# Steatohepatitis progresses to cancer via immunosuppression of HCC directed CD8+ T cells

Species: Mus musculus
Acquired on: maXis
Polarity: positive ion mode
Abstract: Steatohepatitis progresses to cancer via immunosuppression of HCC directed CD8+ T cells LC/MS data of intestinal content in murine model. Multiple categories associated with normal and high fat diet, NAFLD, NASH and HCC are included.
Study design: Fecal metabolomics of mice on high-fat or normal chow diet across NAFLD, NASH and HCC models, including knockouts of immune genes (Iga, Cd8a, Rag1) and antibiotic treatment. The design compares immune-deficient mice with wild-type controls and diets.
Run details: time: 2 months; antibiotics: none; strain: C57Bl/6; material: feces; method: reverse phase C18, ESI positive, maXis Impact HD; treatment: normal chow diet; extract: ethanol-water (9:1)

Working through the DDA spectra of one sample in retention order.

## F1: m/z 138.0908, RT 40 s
5–20 %: m/z 98.9738	112.0364	120.9956
> 20 %: m/z 121.0635 [C8H9O+ loss of NH3]	138.0916 [C8H12NO+ precursor]
Assignment: The ion is C8H12NO+. (p = 0.96)

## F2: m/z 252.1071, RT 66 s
≤ 5 %: m/z 121.0829	141.1066	180.0810	187.0843	193.1882	206.9839	210.1060
> 20 %: m/z 136.0607 [C5H6N5+]	137.0450 [C5H5N4O+]	252.1087 [C10H14N5O3+ precursor]
Assignment: Likely formula C10H13N5O3 ([M+H]+, ion C10H14N5O3+). (p = 0.93).
Candidates for C10H13N5O3 [M+H]+, with the chance of each: cordycepin, Nc1ncnc2c1ncn2C1OC(CO)CC1O (30%) | Deoxyadenosine, Nc1ncnc2c1ncn2C1CC(O)C(CO)O1 (12%) | 5'-deoxyadenosine, CC1OC(n2cnc3c(N)ncnc32)C(O)C1O (11%) | none of these (47%)

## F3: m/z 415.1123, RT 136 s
≤ 5 %: m/z 144.0396	191.0535	206.0784	209.0619	219.1329	413.2039
5–20 %: m/z 163.0581	190.0489 [C10H8NO3+]
> 20 %: m/z 162.0546 [C9H8NO2+]	208.0587 [C10H10NO4+]
Assignment: The ion is C20H19N2O8+. (p = 0.98)

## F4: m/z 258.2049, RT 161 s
≤ 5 %: m/z 144.1003	163.1121	236.1425	241.1989	242.2000
5–20 %: m/z 222.1839 [C14H24NO+ loss of 2 H2O]	240.1942 [C14H26NO2+ loss of H2O]
> 20 %: m/z 258.2047 [C14H28NO3+ precursor]
Assignment: Likely formula C14H27NO3 ([M+H]+, ion C14H28NO3+). (p = 0.93).
Candidates for C14H27NO3 [M+H]+, with the chance of each: CC1NC(CCCCCCCC(=O)O)CCC1O (21%) | none of these (79%)

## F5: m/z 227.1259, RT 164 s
≤ 5 %: m/z 164.1102	193.1197	204.9682
5–20 %: m/z 109.0999 [C8H13+]	149.0953 [C10H13O+ loss of C2H6O3]
> 20 %: m/z 121.1007 [C9H13+]	163.1124 [C11H15O+ loss of CH2O2 + H2O]	191.1050 [C12H15O2+ loss of 2 H2O]	209.1154 [C12H17O3+ loss of H2O]	227.1271 [C12H19O4+ precursor]
Assignment: The ion is C12H19O4+. (p = 0.92)

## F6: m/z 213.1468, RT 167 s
5–20 %: m/z 93.0686 [C7H9+]	136.1212	151.1100 [C10H15O+ loss of C2H6O2]	154.0913	159.1155 [C12H15+ loss of 3 H2O]	177.1248	196.1404
> 20 %: m/z 135.1155 [C10H15+ loss of C2H6O3]	195.1364 [C12H19O2+ loss of H2O]	213.1456 [C12H21O3+ precursor]
Assignment: Likely formula C12H20O3 ([M+H]+, ion C12H21O3+). (p = 0.94).
Candidates for C12H20O3 [M+H]+, with the chance of each: cucurbic acid, CCC=CCC1C(O)CCC1CC(=O)O (26%) | none of these (74%)

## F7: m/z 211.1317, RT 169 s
5–20 %: m/z 135.1161 [C10H15+ loss of C2H4O3]	147.1140	155.0649	165.1249	177.1295	195.1324
> 20 %: m/z 133.1015 [C10H13+ loss of C2H6O3]	151.1098 [C10H15O+ loss of C2H4O2]	193.1210 [C12H17O2+ loss of H2O]	211.1301 [C12H19O3+ precursor]
Assignment: The ion is C12H19O3+. (p = 1.00)

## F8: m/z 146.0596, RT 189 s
≤ 5 %: m/z 120.1599	122.0190
5–20 %: m/z 123.0238	133.9133
> 20 %: m/z 118.0660 [C8H8N+ loss of CO]	146.0593 [C9H8NO+ precursor]
Assignment: The ion is C9H8NO+. (p = 0.95)

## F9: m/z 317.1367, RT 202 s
5–20 %: m/z 107.0495 [C7H7O+]	145.0642 [C10H9O+]	161.0570	179.0686 [C10H11O3+]	187.0728	205.0838 [C12H13O3+]	263.1042 [C18H15O2+ loss of 3 H2O]	282.1168
> 20 %: m/z 133.0648 [C9H9O+]	281.1153 [C18H17O3+ loss of 2 H2O]
Assignment: Likely formula C18H20O5 ([M+H]+, ion C18H21O5+). (p = 0.97)

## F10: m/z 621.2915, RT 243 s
> 20 %: m/z 164.0698 [C9H10NO2+]	311.1375 [C18H19N2O3+]	339.1337	436.2223	452.2148 [C25H30N3O5+]	462.1998 [C26H28N3O5+]	577.3001 [C32H41N4O6+ loss of CO2]	578.3129	603.2790 [C33H39N4O7+ loss of H2O]	621.2889 [C33H41N4O8+ precursor]
Assignment: Likely formula C33H40N4O8 ([M+H]+, ion C33H41N4O8+). Class: Tetrapyrroles and derivatives. (p = 0.97)

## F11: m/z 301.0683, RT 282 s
5–20 %: m/z 133.0649 [C9H9O+]	145.0637 [C10H9O+]	180.0117	258.0499	263.1025	281.1172	287.0449	299.1270
> 20 %: m/z 286.0452	301.0684 [C16H13O6+ precursor]
Assignment: The ion is C16H13O6+. (p = 0.97)

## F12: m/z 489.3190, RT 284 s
5–20 %: m/z 121.1001 [C9H13+]	133.1000 [C10H13+]	145.1017 [C11H13+]	335.2376	389.2711	453.2967 [C29H41O4+ loss of 2 H2O]	471.3054 [C29H43O5+ loss of H2O]
> 20 %: m/z 353.2452 [C24H33O2+]	371.2569 [C24H35O3+]	372.2600
Assignment: The ion is C29H45O6+. (p = 0.98)

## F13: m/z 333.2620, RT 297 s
5–20 %: m/z 95.0868	109.1013 [C8H13+]	121.0992	135.1159 [C10H15+]	243.2085 [C18H27+ loss of H10O5]	261.2191 [C18H29O+ loss of H8O4]	280.2324	298.2456
> 20 %: m/z 279.2292 [C18H31O2+ loss of 3 H2O]	297.2411 [C18H33O3+ loss of 2 H2O]
Assignment: Likely formula C18H36O5 ([M+H]+, ion C18H37O5+). Class: Fatty Acyls. (p = 0.98)

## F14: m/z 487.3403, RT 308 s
> 20 %: m/z 147.1155 [C11H15+]	149.1320 [C11H17+]	185.1325 [C14H17+]	199.1460 [C15H19+]	201.1614 [C15H21+]	207.1760	433.3050 [C30H41O2+ loss of 3 H2O]	469.3296 [C30H45O4+ loss of H2O]	485.3199	487.3394 [C30H47O5+ precursor]
Assignment: The ion is C30H47O5+. (p = 0.97).
Candidates for C30H46O5 [M+H]+, with the chance of each: CC1(C)CC2C3=CCC4C5(C)CCC(O)C(C)(C)C5C(O)CC4(C)C3(C)CC(O)C23CC1OC3=O (8%) | Quillaic acid, CC1(C)CCC2(C(=O)O)C(O)CC3(C)C(=CCC4C5(C)CCC(O)C(C)(C=O)C5CCC43C)C2C1 (8%) | none of these (84%)

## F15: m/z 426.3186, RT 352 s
5–20 %: m/z 95.0875	131.0860 [C10H11+]	148.1232	161.1330 [C12H17+]	187.1472 [C14H19+]	213.1634 [C16H21+]	356.2639	374.2661 [C23H36NO3+ loss of CH8O2]
> 20 %: m/z 355.2621 [C24H35O2+ loss of H9NO3]	373.2697 [C24H37O3+ loss of 2 H2O + NH3]
Assignment: The ion is C24H44NO5+. Class: Steroids and steroid derivatives. (p = 1.00)

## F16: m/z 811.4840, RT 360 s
5–20 %: m/z 109.0286 [C6H5O2+]	127.0390 [C6H7O3+]	187.0573	206.0759	337.1101 [C13H21O10+]	439.3554 [C30H47O2+]	458.3723
> 20 %: m/z 145.0485 [C6H9O4+]	205.0692 [C8H13O6+]	457.3641 [C30H49O3+]
Assignment: Likely formula C43H70O14 ([M+H]+, ion C43H71O14+). Class: Prenol lipids. (p = 0.92)

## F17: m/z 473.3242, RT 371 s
5–20 %: m/z 185.1296	189.1638 [C14H21+]	437.3034 [C29H41O3+ loss of 2 H2O]	453.3364	456.3134
> 20 %: m/z 159.1150 [C12H15+]	177.1624 [C13H21+]	455.3160 [C29H43O4+ loss of H2O]	471.3452	473.3252 [C29H45O5+ precursor]
Assignment: The ion is C29H45O5+. (p = 0.99)

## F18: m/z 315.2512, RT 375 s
5–20 %: m/z 81.0708 [C6H9+]	121.1011 [C9H13+]	123.1169 [C9H15+]	173.1167
> 20 %: m/z 95.0860 [C7H11+]	109.1009 [C8H13+]	261.2196 [C18H29O+ loss of 3 H2O]	279.2301 [C18H31O2+ loss of 2 H2O]	280.2337	297.2408 [C18H33O3+ loss of H2O]
Assignment: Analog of FA 18:2;O; mass difference +18.0106, +H2O. That gives C18H35O4+. The link is tentative.

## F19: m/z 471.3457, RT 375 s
> 20 %: m/z 109.1011 [C8H13+]	163.1459	177.1618 [C13H21+]	185.1316 [C14H17+]	203.1782 [C15H23+]	425.3409 [C29H45O2+ loss of CH2O2]	435.3268 [C30H43O2+ loss of 2 H2O]	453.3327 [C30H45O3+ loss of H2O]	455.3117 [C29H43O4+ loss of CH4]	471.3473 [C30H47O4+ precursor]
Assignment: The ion is C30H47O4+. (p = 1.00)

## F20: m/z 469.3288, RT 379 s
5–20 %: m/z 109.1019 [C8H13+]	411.2938	453.3333
> 20 %: m/z 147.1168 [C11H15+]	161.1307 [C12H17+]	189.1637 [C14H21+]	275.1639 [C17H23O3+]	451.3195 [C30H43O3+ loss of H2O]	455.3142 [C29H43O4+ loss of CH2]	469.3300 [C30H45O4+ precursor]
Assignment: The ion is C30H45O4+. (p = 1.00)

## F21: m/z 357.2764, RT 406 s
5–20 %: m/z 107.0860 [C8H11+]	121.0998 [C9H13+]	133.0998 [C10H13+]	135.1166 [C10H15+]	147.1142	161.1309 [C12H17+]	181.1238	201.1625 [C15H21+]	247.1707
> 20 %: m/z 357.2776 [C24H37O2+ precursor]
Assignment: The ion is C24H37O2+. Class: Steroids and steroid derivatives. (p = 0.94)

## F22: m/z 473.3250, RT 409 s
5–20 %: m/z 121.1009 [C9H13+]	149.1328 [C11H17+]	189.1599	243.1332	373.2339 [C23H33O4+]	471.3084	473.3235 [C29H45O5+ precursor]
> 20 %: m/z 177.1612	455.3147 [C29H43O4+ loss of H2O]	456.3164
Assignment: Likely formula C29H44O5 ([M+H]+, ion C29H45O5+). (p = 0.93)

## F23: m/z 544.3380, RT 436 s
≤ 5 %: m/z 88.0418	337.2734 [C21H37O3+]	361.2838 [C20H42O3P+]
5–20 %: m/z 124.9979 [C2H6O4P+]	146.9764	185.0745	483.2497
> 20 %: m/z 184.0719 [C5H15NO4P+]	542.3204	544.3394 [C28H51NO7P+ precursor]
Assignment: Likely formula C28H50NO7P ([M+H]+, ion C28H51NO7P+). Class: Glycerophospholipids. (p = 0.94)

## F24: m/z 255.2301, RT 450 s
5–20 %: m/z 111.0823	135.1161 [C10H15+]	139.1122 [C9H15O+]
> 20 %: m/z 83.0856 [C6H11+]	121.1061	125.0952 [C8H13O+]	153.1256 [C10H17O+]	219.2132	220.2197	237.2208 [C16H29O+ loss of H2O]
Assignment: The ion is C16H31O2+. (p = 1.00)

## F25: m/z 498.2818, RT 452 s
5–20 %: m/z 88.0400 [C3H6NO2+]	106.0504 [C3H8NO3+]	185.0760	314.2768	393.2366 [C19H38O6P+]	495.3221	498.2828 [C22H45NO9P+ precursor]
> 20 %: m/z 184.0709	313.2723 [C19H37O3+]	496.3387
Assignment: The ion is C22H45NO9P+. Class: Glycerophospholipids. (p = 0.98)

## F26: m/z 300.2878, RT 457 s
≤ 5 %: m/z 95.0810	183.0719	252.2657 [C17H34N+ loss of CH4O2]	260.1541	283.2728
5–20 %: m/z 254.2805	271.2827
> 20 %: m/z 270.2776 [C17H36NO+ loss of CH2O]	282.2758 [C18H36NO+ loss of H2O]	300.2880 [C18H38NO2+ precursor]
Assignment: The ion is C18H38NO2+. (p = 1.00)

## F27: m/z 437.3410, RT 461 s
5–20 %: m/z 121.1016 [C9H13+]	149.1281	177.1642 [C13H21+]	189.1607	201.1621 [C15H21+]	203.1773 [C15H23+]	213.1605	215.1785 [C16H23+]
> 20 %: m/z 391.3338 [C29H43+ loss of CH2O2]	437.3425 [C30H45O2+ precursor]
Assignment: The ion is C30H45O2+. (p = 0.99)

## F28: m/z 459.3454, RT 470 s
> 20 %: m/z 173.1320 [C13H17+]	177.1618 [C13H21+]	187.1476 [C14H19+]	189.1575	201.1628 [C15H21+]	233.1524 [C15H21O2+]	247.1648	441.3307 [C29H45O3+ loss of H2O]	457.3320	459.3434 [C29H47O4+ precursor]
Assignment: Likely formula C29H46O4 ([M+H]+, ion C29H47O4+). (p = 0.94)

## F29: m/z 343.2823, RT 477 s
5–20 %: m/z 121.0996 [C9H13+]	123.1162 [C9H15+]	201.1450	280.2342	325.2711 [C20H37O3+ loss of H2O]
> 20 %: m/z 81.0709 [C6H9+]	109.1014 [C8H13+]	261.2190 [C18H29O+ loss of C2H10O3]	279.2283 [C18H31O2+ loss of C2H8O2]	297.2437 [C18H33O3+ loss of C2H6O]
Assignment: The ion is C20H39O4+. (p = 1.00)

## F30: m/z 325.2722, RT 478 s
5–20 %: m/z 159.1137
> 20 %: m/z 95.0866 [C7H11+]	109.1008 [C8H13+]	135.1163 [C10H15+]	147.1148 [C11H15+]	261.2206 [C18H29O+ loss of C2H8O2]	262.2216	279.2296 [C18H31O2+ loss of C2H6O]	310.3106	323.2433
Assignment: The ion is C20H37O3+. Class: Fatty Acyls. (p = 0.99)
